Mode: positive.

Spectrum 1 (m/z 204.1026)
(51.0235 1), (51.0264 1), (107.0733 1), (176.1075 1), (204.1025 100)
Ion formula C12H14NO2+; adduct and structure open. Confidence 0.98. Retention time: 4.6 min. Energy setting: 30.
Annotated peaks: 51.0235 C4H3+ | 107.0733 C7H9N+• | 176.1075 C11H14NO+ | 204.1025 C12H14NO2+ (precursor)

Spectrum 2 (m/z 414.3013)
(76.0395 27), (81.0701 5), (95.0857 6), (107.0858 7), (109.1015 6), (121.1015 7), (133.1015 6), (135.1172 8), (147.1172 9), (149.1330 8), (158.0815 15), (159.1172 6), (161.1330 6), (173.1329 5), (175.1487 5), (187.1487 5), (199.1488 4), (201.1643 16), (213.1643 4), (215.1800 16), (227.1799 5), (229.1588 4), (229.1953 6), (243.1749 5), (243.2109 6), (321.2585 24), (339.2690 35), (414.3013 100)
Ion formula C26H40NO3+; adduct and structure open. Class: Steroids and steroid derivatives. Confidence 1.00. Retention time: 4.6 min. Energy setting: 30.
Annotated peaks: 76.0395 C2H6NO2+ | 81.0701 C6H9+ | 95.0857 C7H11+ | 107.0858 C8H11+ | 109.1015 C8H13+ | 121.1015 C9H13+ | 133.1015 C10H13+ | 135.1172 C10H15+ | 147.1172 C11H15+ | 149.1330 C11H17+ | 158.0815 C7H12NO3+ | 159.1172 C12H15+ | 161.1330 C12H17+ | 173.1329 C13H17+ | 175.1487 C13H19+ | 187.1487 C14H19+ | 199.1488 C15H19+ | 201.1643 C15H21+ | 213.1643 C16H21+ | 215.1800 C16H23+ | 227.1799 C17H23+ | 229.1588 C16H21O+ | 229.1953 C17H25+ | 243.1749 C17H23O+ | 243.2109 C18H27+ | 321.2585 C24H33+ | 339.2690 C24H35O+ | 414.3013 C26H40NO3+ (precursor)

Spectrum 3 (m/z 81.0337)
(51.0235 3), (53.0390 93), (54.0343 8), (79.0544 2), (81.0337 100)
Ion formula C5H5O+; adduct and structure open. Confidence 1.00. Retention time: 4.6 min. Energy setting: 30.
Annotated peaks: 53.0390 C4H5+ | 81.0337 C5H5O+ (precursor)

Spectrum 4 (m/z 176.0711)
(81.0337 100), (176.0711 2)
Ion formula C10H10NO2+; adduct and structure open. Confidence 0.98. Retention time: 4.6 min. Energy setting: 30.
Annotated peaks: 81.0337 C5H5O+ | 176.0711 C10H10NO2+ (precursor)

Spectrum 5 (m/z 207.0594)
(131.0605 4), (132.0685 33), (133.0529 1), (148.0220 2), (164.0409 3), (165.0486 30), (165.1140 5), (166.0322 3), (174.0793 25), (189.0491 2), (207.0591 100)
C10H11N2OS+; most likely C10H10N2OS as [M+H]+. No structure assigned. Class: Indoles and derivatives. Confidence 0.99. Retention time: 4.6 min. Energy setting: 30.
Annotated peaks: 131.0605 C8H7N2+ | 132.0685 C8H8N2+• | 148.0220 C8H6NS+ | 165.0486 C8H9N2S+ | 166.0322 C8H8NOS+ | 174.0793 C10H10N2O+• | 189.0491 C10H9N2S+ | 207.0591 C10H11N2OS+ (precursor)

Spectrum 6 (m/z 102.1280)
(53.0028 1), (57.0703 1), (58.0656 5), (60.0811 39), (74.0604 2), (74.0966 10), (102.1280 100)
Ion formula C6H16N+; adduct and structure open. Class: Organonitrogen compounds. Confidence 1.00. Retention time: 4.6 min. Energy setting: 30.
Annotated peaks: 58.0656 C3H8N+ | 60.0811 C3H10N+ | 74.0966 C4H12N+ | 102.1280 C6H16N+ (precursor)

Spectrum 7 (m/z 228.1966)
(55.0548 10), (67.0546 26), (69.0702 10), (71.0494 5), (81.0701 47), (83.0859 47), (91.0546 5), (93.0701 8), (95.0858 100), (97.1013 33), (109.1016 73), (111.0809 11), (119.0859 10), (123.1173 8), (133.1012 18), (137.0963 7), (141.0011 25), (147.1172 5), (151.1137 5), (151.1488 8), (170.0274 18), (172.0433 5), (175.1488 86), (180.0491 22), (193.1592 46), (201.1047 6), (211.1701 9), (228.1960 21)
Ion formula C13H26NO2+; adduct and structure open. Class: Fatty Acyls. Confidence 1.00. Retention time: 4.6 min. Energy setting: 30.
Annotated peaks: 55.0548 C4H7+ | 67.0546 C5H7+ | 69.0702 C5H9+ | 71.0494 C4H7O+ | 81.0701 C6H9+ | 83.0859 C6H11+ | 91.0546 C7H7+ | 93.0701 C7H9+ | 95.0858 C7H11+ | 97.1013 C7H13+ | 109.1016 C8H13+ | 111.0809 C7H11O+ | 119.0859 C9H11+ | 123.1173 C9H15+ | 133.1012 C10H13+ | 147.1172 C11H15+ | 151.1488 C11H19+ | 175.1488 C13H19+ | 193.1592 C13H21O+ | 211.1701 C13H23O2+ | 228.1960 C13H26NO2+ (precursor)

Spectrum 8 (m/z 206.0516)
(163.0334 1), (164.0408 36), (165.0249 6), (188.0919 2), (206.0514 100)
Unknown. Retention time: 4.6 min. Energy setting: 30.

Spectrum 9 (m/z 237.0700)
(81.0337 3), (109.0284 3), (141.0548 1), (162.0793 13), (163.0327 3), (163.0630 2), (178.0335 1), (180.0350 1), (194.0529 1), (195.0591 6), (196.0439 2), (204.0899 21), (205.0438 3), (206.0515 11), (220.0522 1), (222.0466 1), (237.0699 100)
C11H13N2O2S+; most likely C11H12N2O2S as [M+H]+. No structure assigned. Confidence 0.81. Retention time: 4.6 min. Energy setting: 30.
Annotated peaks: 81.0337 C5H5O+ | 109.0284 C6H5O2+ | 162.0793 C9H10N2O+• | 163.0327 C8H7N2S+ | 178.0335 C9H8NOS+ | 195.0591 C9H11N2OS+ | 196.0439 C9H10NO2S+ | 204.0899 C11H12N2O2+• | 205.0438 C10H9N2OS+ | 206.0515 C10H10N2OS+• | 237.0699 C11H13N2O2S+ (precursor)

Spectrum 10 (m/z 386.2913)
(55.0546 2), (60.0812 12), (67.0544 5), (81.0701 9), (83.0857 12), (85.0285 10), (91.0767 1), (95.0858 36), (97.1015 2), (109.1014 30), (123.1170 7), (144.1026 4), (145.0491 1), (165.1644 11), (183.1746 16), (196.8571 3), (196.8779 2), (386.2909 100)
C21H40NO5+; most likely C21H39NO5 as [M+H]+. No structure assigned. Confidence 0.83. Retention time: 4.6 min. Energy setting: 30.
Annotated peaks: 55.0546 C4H7+ | 60.0812 C3H10N+ | 67.0544 C5H7+ | 81.0701 C6H9+ | 83.0857 C6H11+ | 85.0285 C4H5O2+ | 95.0858 C7H11+ | 97.1015 C7H13+ | 109.1014 C8H13+ | 123.1170 C9H15+ | 144.1026 C7H14NO2+ | 165.1644 C12H21+ | 183.1746 C12H23O+ | 386.2909 C21H40NO5+ (precursor)

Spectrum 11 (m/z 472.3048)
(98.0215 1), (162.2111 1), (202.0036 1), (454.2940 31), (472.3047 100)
Ion formula C26H43NNaO5+; adduct and structure open. Confidence 0.91. Retention time: 4.6 min. Energy setting: 30.
Annotated peaks: 454.2940 C26H41NNaO4+ | 472.3047 C26H43NNaO5+ (precursor)

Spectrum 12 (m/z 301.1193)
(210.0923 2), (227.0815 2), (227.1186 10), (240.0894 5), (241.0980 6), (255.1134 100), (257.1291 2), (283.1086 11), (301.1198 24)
C16H17N2O4+; most likely C16H16N2O4 as [M+H]+. No structure assigned. Confidence 0.86. Retention time: 4.6 min. Energy setting: 30.
Annotated peaks: 227.1186 C14H15N2O+ | 241.0980 C14H13N2O2+ | 255.1134 C15H15N2O2+ | 283.1086 C16H15N2O3+ | 301.1198 C16H17N2O4+ (precursor)
Possible structures for C16H16N2O4 [M+H]+ (probability): C=CC1=C(C)C(=CC2=C(C)C(=CCC(=O)O)C(=O)N2)NC1=O (in silico): 0.05 | C=CC1=C(C)C(=O)NC1=CC1=C(C)C(=CCC(=O)O)C(=O)N1 (in silico): 0.05 | not listed: 0.90

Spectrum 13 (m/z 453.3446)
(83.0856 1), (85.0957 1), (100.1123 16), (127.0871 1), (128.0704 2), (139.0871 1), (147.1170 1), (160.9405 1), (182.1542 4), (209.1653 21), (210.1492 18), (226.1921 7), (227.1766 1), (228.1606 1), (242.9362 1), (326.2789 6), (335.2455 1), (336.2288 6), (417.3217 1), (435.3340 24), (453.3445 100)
Ion formula C24H45N4O4+; adduct and structure open. Class: Lactams. Confidence 1.00. Retention time: 4.6 min. Energy setting: 30.
Annotated peaks: 100.1123 C6H14N+ | 128.0704 C6H10NO2+ | 139.0871 C7H11N2O+ | 182.1542 C11H20NO+ | 209.1653 C12H21N2O+ | 210.1492 C12H20NO2+ | 226.1921 C12H24N3O+ | 227.1766 C12H23N2O2+ | 228.1606 C12H22NO3+ | 336.2288 C18H30N3O3+ | 435.3340 C24H43N4O3+ | 453.3445 C24H45N4O4+ (precursor)

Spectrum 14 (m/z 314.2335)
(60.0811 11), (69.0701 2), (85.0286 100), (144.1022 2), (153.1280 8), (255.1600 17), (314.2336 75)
Lipid CAR 10:1 (C17H32NO4, [M]+), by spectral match. The chain is known only by its carbons and double bonds. Compound class: acylcarnitine. Retention time: 4.6 min. Energy setting: 30.
Annotated peaks: 60.0811 C3H10N+ | 85.0286 C4H5O2+ | 153.1280 C10H17O+ | 255.1600 C14H23O4+ | 314.2336 C17H32NO4+ (precursor)

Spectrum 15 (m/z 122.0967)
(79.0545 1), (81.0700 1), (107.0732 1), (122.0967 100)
Ion formula C8H12N+; adduct and structure open. Confidence 1.00. Retention time: 4.6 min. Energy setting: 30.
Annotated peaks: 79.0545 C6H7+ | 81.0700 C6H9+ | 107.0732 C7H9N+• | 122.0967 C8H12N+ (precursor)

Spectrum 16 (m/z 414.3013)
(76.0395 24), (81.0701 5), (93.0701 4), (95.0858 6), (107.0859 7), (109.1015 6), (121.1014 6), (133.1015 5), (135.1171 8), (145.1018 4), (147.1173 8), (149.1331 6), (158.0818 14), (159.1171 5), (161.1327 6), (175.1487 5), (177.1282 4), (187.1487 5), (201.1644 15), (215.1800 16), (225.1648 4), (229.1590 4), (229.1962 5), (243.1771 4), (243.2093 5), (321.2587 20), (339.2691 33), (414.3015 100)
Ion formula C26H40NO3+; adduct and structure open. Class: Steroids and steroid derivatives. Confidence 1.00. Retention time: 4.6 min. Energy setting: 30.
Annotated peaks: 76.0395 C2H6NO2+ | 81.0701 C6H9+ | 93.0701 C7H9+ | 95.0858 C7H11+ | 107.0859 C8H11+ | 109.1015 C8H13+ | 121.1014 C9H13+ | 133.1015 C10H13+ | 135.1171 C10H15+ | 145.1018 C11H13+ | 147.1173 C11H15+ | 149.1331 C11H17+ | 158.0818 C7H12NO3+ | 159.1171 C12H15+ | 161.1327 C12H17+ | 175.1487 C13H19+ | 177.1282 C12H17O+ | 187.1487 C14H19+ | 201.1644 C15H21+ | 215.1800 C16H23+ | 225.1648 C17H21+ | 229.1590 C16H21O+ | 229.1962 C17H25+ | 321.2587 C24H33+ | 339.2691 C24H35O+ | 414.3015 C26H40NO3+ (precursor)

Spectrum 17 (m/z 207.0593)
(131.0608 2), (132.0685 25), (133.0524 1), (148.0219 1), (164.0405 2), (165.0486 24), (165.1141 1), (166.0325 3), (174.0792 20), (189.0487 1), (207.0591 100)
Ion formula C10H11N2OS+; adduct and structure open. Class: Indoles and derivatives. Confidence 1.00. Retention time: 4.6 min. Energy setting: 30.
Annotated peaks: 131.0608 C8H7N2+ | 132.0685 C8H8N2+• | 148.0219 C8H6NS+ | 165.0486 C8H9N2S+ | 166.0325 C8H8NOS+ | 174.0792 C10H10N2O+• | 189.0487 C10H9N2S+ | 207.0591 C10H11N2OS+ (precursor)

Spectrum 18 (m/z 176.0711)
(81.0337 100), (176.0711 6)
Ion formula C10H10NO2+; adduct and structure open. Confidence 0.98. Retention time: 4.6 min. Energy setting: 30.
Annotated peaks: 81.0337 C5H5O+ | 176.0711 C10H10NO2+ (precursor)

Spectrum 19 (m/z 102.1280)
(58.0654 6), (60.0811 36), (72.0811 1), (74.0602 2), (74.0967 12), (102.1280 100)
Ion formula C6H16N+; adduct and structure open. Class: Organonitrogen compounds. Confidence 1.00. Retention time: 4.6 min. Energy setting: 30.
Annotated peaks: 58.0654 C3H8N+ | 60.0811 C3H10N+ | 74.0967 C4H12N+ | 102.1280 C6H16N+ (precursor)

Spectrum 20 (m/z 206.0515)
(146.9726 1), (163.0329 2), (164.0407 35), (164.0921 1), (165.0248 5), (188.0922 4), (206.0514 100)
Unassigned. Retention time: 4.7 min. Energy setting: 30.

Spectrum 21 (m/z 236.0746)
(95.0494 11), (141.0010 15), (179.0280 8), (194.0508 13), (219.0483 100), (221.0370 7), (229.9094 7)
Best structure, with high confidence: Diphenylsulfone, O=S(=O)(c1ccccc1)c1ccccc1 (C12H10O2S, [M+NH4]+). Class: Benzene and substituted derivatives. Confidence 0.93. Retention time: 4.7 min. Energy setting: 30.
Annotated peaks: 95.0494 C6H7O+ | 141.0010 C6H5O2S+ (piece *S(=O)(=O)c1ccccc1) | 219.0483 C12H11O2S+
Possible structures for C12H10O2S [M+NH4]+ (probability): Diphenylsulfone, O=S(=O)(c1ccccc1)c1ccccc1: 0.93 | not listed: 0.07

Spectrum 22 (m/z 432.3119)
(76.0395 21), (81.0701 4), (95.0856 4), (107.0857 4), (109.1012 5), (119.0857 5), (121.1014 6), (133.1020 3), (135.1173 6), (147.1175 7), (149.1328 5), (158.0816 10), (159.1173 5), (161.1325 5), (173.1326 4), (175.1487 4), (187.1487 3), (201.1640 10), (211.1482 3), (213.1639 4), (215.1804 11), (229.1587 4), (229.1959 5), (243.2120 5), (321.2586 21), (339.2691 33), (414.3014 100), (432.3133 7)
Ion formula C26H42NO4+; adduct and structure open. Class: Steroids and steroid derivatives. Confidence 1.00. Retention time: 4.7 min. Energy setting: 30.
Annotated peaks: 76.0395 C2H6NO2+ | 81.0701 C6H9+ | 95.0856 C7H11+ | 107.0857 C8H11+ | 109.1012 C8H13+ | 119.0857 C9H11+ | 121.1014 C9H13+ | 135.1173 C10H15+ | 147.1175 C11H15+ | 149.1328 C11H17+ | 158.0816 C7H12NO3+ | 159.1173 C12H15+ | 161.1325 C12H17+ | 173.1326 C13H17+ | 175.1487 C13H19+ | 201.1640 C15H21+ | 215.1804 C16H23+ | 229.1959 C17H25+ | 243.2120 C18H27+ | 321.2586 C24H33+ | 339.2691 C24H35O+ | 414.3014 C26H40NO3+ | 432.3133 C26H42NO4+ (precursor)

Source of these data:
Sample origin: Homo sapiens
MS platform: Thermo Q Exactive Plus Orbitrap
Study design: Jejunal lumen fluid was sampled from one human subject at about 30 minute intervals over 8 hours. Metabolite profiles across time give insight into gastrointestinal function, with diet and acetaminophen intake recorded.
Method: HILIC, positive mode
Material: jejunum lumen supernatant
Time: time point 8
Sample metadata: factor: Time point 8
Title: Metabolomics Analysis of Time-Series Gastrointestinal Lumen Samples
